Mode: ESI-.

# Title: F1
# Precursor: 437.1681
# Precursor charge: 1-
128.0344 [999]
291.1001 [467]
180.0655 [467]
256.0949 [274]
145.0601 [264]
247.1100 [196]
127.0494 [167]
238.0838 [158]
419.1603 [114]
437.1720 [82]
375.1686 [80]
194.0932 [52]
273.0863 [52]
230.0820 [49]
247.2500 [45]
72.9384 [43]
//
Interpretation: The ion is C19H25N4O8-. Eluted at 4.2 min. Energy setting: 30.

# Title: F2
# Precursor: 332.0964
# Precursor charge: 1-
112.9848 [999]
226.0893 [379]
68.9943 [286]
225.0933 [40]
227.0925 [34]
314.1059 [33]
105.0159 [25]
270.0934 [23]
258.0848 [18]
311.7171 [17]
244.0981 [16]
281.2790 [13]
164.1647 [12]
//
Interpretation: The ion is C11H17F3NO7-. Class: Organooxygen compounds. Another ion of the same compound would help confirm this. Eluted at 4.5 min. Energy setting: 30.

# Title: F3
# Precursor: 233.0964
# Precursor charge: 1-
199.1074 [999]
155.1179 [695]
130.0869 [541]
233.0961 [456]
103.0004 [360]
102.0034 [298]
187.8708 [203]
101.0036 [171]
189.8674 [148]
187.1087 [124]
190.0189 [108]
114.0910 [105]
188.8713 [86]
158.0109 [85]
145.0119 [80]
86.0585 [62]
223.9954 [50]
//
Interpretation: Likely formula C9H18N2O3S ([M-H]-, ion C9H17N2O3S-). Class: Carboxylic acids and derivatives. Eluted at 4.7 min. Energy setting: 30.
Ranked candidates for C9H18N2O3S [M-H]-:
Cysteinyl-Isoleucine, CCC(C)C(NC(=O)C(N)CS)C(=O)O, p=6%
Cys-Leu, CC(C)CC(NC(=O)C(N)CS)C(=O)O, p=4%
other, p=90%

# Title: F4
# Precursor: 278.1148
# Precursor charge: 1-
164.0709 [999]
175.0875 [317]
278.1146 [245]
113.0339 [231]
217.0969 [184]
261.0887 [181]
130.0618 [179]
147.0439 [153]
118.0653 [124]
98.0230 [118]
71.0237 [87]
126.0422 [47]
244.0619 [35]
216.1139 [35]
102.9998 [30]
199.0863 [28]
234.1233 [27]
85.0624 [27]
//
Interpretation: The ion is C13H16N3O4-. Class: Carboxylic acids and derivatives. Eluted at 4.9 min. Energy setting: 30.

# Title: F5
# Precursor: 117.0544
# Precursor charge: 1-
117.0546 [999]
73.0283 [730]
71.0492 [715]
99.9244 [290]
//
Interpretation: The ion is C5H9O3-. Eluted at 5.0 min. Energy setting: 30.

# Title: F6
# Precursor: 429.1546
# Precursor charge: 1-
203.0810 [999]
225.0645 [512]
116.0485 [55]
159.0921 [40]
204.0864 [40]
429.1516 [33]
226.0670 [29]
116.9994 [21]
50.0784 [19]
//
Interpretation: The ion is C22H22N4NaO4-. Another ion of the same compound would help confirm this. Eluted at 5.0 min. Energy setting: 30.

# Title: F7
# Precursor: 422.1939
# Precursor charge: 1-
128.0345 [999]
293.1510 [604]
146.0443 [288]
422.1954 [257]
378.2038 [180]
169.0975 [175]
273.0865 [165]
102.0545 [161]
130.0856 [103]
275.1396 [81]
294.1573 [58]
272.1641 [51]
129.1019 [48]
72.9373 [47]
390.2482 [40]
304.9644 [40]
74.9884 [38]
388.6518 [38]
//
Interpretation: The ion is C20H28N3O7-. Class: Polypeptides. Eluted at 5.4 min. Energy setting: 30.

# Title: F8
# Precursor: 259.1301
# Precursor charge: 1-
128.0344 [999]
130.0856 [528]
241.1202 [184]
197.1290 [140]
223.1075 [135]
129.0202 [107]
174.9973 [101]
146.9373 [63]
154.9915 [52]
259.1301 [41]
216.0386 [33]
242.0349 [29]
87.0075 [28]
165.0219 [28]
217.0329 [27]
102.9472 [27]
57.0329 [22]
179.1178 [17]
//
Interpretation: The ion is C11H19N2O5-. Class: Carboxylic acids and derivatives. Eluted at 5.9 min. Energy setting: 30.

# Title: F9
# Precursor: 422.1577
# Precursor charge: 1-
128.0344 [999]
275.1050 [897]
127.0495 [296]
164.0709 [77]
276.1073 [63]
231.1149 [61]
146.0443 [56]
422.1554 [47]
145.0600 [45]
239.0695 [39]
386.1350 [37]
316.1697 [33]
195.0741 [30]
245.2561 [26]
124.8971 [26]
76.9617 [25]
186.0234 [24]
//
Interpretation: Likely formula C19H25N3O8 ([M-H]-, ion C19H24N3O8-). Class: Carboxylic acids and derivatives. Eluted at 6.1 min. Energy setting: 30.
Ranked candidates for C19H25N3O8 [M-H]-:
Glu-Glu-Phe, NC(CCC(=O)O)C(=O)NC(CCC(=O)O)C(=O)NC(Cc1ccccc1)C(=O)O, p=23%
NC(CCC(=O)NC(CCC(=O)O)C(=O)NC(Cc1ccccc1)C(=O)O)C(=O)O (in silico), p=6%
other, p=71%

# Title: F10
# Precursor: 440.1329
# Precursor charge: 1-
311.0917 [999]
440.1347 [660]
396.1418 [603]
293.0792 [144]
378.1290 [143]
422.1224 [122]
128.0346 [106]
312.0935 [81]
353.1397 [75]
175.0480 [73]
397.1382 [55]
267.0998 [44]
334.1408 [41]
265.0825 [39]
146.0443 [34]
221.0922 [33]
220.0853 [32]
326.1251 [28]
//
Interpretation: Neutral formula C19H19N7O6 ([M-H]-); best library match folic acid, SMILES Nc1nc(=O)c2nc(CNc3ccc(C(=O)NC(CCC(=O)O)C(=O)O)cc3)cnc2[nH]1. Class: Organic acids and derivatives > Carboxylic acids and derivatives. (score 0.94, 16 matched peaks). Eluted at 6.3 min. Energy setting: 30.

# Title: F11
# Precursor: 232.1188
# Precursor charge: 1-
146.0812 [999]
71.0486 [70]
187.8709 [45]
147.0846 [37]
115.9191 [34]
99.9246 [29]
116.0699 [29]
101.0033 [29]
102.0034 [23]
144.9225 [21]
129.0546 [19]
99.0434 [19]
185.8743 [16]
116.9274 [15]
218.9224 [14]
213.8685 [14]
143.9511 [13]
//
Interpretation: Likely formula C10H19NO5 ([M-H]-, ion C10H18NO5-). Another ion of the same compound would help confirm this. Eluted at 6.4 min. Energy setting: 30.

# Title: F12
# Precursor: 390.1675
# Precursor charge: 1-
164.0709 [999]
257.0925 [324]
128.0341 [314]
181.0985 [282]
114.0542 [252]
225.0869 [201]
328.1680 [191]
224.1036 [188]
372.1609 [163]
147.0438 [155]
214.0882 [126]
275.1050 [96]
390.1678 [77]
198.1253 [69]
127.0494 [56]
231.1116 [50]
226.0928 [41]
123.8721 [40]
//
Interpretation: The ion is C19H24N3O6-. Class: Carboxylic acids and derivatives. Eluted at 6.5 min. Energy setting: 30.

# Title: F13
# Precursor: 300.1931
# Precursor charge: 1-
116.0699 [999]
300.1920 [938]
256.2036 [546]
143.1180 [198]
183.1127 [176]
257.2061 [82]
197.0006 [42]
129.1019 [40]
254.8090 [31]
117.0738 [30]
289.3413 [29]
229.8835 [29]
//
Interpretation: Likely formula C14H27N3O4 ([M-H]-, ion C14H26N3O4-). Eluted at 7.1 min. Energy setting: 30.
Ranked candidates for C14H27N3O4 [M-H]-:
Ile-Ala-Val, CCC(C)C(N)C(=O)NC(C)C(=O)NC(C(=O)O)C(C)C, p=17%
Leu-Ala-Val, CC(C)CC(N)C(=O)NC(C)C(=O)NC(C(=O)O)C(C)C, p=4%
other, p=79%

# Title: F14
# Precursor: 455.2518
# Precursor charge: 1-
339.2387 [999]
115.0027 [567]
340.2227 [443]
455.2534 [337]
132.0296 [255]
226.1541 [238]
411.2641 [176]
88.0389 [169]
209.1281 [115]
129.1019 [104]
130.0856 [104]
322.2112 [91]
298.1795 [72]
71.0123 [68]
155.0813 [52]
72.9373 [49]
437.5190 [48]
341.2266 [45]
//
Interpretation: Likely formula C21H36N4O7 ([M-H]-, ion C21H35N4O7-). Eluted at 7.2 min. Energy setting: 30.

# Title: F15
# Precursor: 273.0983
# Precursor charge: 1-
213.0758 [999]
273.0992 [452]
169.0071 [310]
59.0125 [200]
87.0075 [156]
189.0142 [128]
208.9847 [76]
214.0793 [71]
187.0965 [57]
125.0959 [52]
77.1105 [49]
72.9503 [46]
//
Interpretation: The ion is C12H17O7-. Eluted at 7.6 min. Energy setting: 30.

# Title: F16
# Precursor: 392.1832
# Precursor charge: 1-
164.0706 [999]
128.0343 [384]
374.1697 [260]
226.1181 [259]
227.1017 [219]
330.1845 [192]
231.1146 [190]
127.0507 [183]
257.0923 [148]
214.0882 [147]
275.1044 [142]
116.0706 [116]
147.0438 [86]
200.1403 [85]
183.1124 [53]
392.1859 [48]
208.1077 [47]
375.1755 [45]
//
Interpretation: The ion is C19H26N3O6-. Eluted at 7.7 min. Energy setting: 30.

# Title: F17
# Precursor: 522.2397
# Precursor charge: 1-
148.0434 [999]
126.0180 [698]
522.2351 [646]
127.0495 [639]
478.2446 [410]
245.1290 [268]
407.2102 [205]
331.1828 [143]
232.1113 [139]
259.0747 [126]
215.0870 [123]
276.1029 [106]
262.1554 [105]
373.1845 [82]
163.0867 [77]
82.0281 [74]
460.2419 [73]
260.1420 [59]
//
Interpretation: Likely formula C24H37N5O6S ([M-H]-, ion C24H36N5O6S-). Eluted at 7.8 min. Energy setting: 30.
Ranked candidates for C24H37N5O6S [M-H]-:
CSCCC(NC(=O)C(CCC(N)=O)NC(=O)C(NC(=O)C(N)Cc1ccccc1)C(C)C)C(=O)O (in silico), p=19%
other, p=81%

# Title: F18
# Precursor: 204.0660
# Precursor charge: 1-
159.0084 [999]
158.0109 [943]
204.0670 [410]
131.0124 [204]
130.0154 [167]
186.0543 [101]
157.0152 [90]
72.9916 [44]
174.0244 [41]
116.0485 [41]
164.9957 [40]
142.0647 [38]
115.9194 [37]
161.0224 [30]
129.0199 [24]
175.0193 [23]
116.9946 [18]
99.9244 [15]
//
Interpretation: Indolelactic acid, O=C(O)C(O)Cc1c[nH]c2ccccc12; C11H11NO3, [M-H]-. No standard was run. Class: Indoles and derivatives. Eluted at 7.9 min. Energy setting: 30.
Ranked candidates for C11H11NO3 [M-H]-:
Indolelactic acid, O=C(O)C(O)Cc1c[nH]c2ccccc12, p=90%
other, p=10%

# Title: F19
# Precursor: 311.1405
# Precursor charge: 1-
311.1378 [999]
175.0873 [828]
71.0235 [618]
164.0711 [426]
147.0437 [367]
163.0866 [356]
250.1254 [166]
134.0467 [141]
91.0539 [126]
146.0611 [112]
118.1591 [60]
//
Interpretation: The ion is C18H19N2O3-. Class: Carboxylic acids and derivatives. Eluted at 8.3 min. Energy setting: 30.

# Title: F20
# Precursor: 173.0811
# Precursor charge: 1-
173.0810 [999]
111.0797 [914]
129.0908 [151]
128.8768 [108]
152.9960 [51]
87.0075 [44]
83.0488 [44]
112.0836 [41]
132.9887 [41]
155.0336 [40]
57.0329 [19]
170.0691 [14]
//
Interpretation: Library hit: Suberic acid; C8H14O4; [M-H]-; O=C(O)CCCCCCC(=O)O. Regioisomers cannot be ruled out by MS2. Class: Lipids and lipid-like molecules / Fatty Acyls. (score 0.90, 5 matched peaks). Eluted at 8.3 min. Energy setting: 30.

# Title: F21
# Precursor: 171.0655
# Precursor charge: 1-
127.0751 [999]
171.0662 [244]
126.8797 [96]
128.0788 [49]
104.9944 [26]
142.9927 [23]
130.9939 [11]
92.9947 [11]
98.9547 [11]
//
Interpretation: Likely formula C8H12O4 ([M-H]-, ion C8H11O4-). Eluted at 8.6 min. Energy setting: 30.
Ranked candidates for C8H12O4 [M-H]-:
1,4-Cyclohexanedicarboxylic acid, O=C(O)C1CCC(C(=O)O)CC1, p=31%
1,3-Cyclohexanedicarboxylic acid, O=C(O)C1CCCC(C(=O)O)C1, p=6%
cyclohexane-1,1-dicarboxylic acid, O=C(O)C1(C(=O)O)CCCCC1, p=5%
1,2-Cyclohexanedicarboxylic acid, O=C(O)C1CCCCC1C(=O)O, p=4%
other, p=54%

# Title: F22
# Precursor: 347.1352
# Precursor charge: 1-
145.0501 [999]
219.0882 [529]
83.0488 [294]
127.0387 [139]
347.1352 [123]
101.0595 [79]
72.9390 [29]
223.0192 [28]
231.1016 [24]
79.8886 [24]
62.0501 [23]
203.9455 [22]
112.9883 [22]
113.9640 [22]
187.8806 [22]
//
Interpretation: The ion is C15H23O9-. Eluted at 8.8 min. Energy setting: 30.

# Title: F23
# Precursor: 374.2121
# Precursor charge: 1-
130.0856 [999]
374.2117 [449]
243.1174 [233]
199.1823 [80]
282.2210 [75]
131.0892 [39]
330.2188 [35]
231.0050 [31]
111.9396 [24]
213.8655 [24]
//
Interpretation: The ion is C17H32N3O4S-. Class: Carboxylic acids and derivatives. Eluted at 9.0 min. Energy setting: 30.

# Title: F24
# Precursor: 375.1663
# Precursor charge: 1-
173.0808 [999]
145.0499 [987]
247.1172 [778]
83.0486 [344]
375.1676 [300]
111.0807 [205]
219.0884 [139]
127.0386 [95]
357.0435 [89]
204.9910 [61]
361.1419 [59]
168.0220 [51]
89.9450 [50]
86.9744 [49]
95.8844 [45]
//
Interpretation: The ion is C17H27O9-. Eluted at 10.5 min. Energy setting: 30.

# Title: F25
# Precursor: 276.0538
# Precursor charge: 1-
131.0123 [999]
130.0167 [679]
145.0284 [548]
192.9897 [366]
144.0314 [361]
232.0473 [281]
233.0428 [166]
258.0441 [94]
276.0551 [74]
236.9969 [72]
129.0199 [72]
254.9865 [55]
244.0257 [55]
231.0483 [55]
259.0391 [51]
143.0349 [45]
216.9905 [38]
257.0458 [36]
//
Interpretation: No confident match or formula. Eluted at 11.1 min. Energy setting: 30.

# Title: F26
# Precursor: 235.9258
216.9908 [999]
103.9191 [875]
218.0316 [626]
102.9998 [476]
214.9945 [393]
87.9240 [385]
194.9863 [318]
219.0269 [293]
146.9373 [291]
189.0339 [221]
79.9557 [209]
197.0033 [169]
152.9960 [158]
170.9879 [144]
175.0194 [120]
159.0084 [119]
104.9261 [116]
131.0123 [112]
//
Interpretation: Unknown. Eluted at 11.3 min. Energy setting: 30.

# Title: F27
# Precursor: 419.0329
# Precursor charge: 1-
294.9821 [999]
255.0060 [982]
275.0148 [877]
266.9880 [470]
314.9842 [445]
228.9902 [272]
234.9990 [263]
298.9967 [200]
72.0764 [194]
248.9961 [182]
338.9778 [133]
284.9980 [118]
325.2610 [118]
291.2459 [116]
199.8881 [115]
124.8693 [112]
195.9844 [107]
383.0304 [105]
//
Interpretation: No annotation. Eluted at 12.1 min. Energy setting: 30.

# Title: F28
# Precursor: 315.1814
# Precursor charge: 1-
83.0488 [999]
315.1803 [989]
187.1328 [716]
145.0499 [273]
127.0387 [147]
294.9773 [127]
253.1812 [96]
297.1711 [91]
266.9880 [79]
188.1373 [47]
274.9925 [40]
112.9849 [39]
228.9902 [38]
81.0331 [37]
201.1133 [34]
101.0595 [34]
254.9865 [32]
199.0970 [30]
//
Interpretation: Likely formula C16H28O6 ([M-H]-, ion C16H27O6-). Class: Fatty Acyls. Eluted at 13.8 min. Energy setting: 30.
Ranked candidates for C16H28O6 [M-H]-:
O=C(O)CCCCCCCCCOC(=O)CCCCC(=O)O (in silico), p=15%
2-hydroxy-2-(9-hydroxynonyl)-1,3-dioxonane-4,9-dione, O=C1CCCCC(=O)OC(O)(CCCCCCCCCO)O1, p=8%
2-hydroxy-2-(5-hydroxynonan-5-yl)-1,3-dioxonane-4,9-dione, CCCCC(O)(CCCC)C1(O)OC(=O)CCCCC(=O)O1, p=3%
other, p=74%

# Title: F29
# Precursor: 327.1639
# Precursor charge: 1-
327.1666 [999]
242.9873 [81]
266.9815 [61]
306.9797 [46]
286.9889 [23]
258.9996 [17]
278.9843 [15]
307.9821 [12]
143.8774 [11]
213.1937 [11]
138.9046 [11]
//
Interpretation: Unknown. Eluted at 13.9 min. Energy setting: 30.

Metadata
Species: Homo sapiens
Instrument: Agilent 6545 QTOF
Sample metadata: material: breast cancer cells; strain: MDA-MB-231; extract: 80% methanol; genotype: KDM2B knockdown (shKDM2B); chromatography: Reversed phase; Agilent InfityLab Poroshell 120 SB-C18 (100 x 2.1mm, 2.7um)
Title: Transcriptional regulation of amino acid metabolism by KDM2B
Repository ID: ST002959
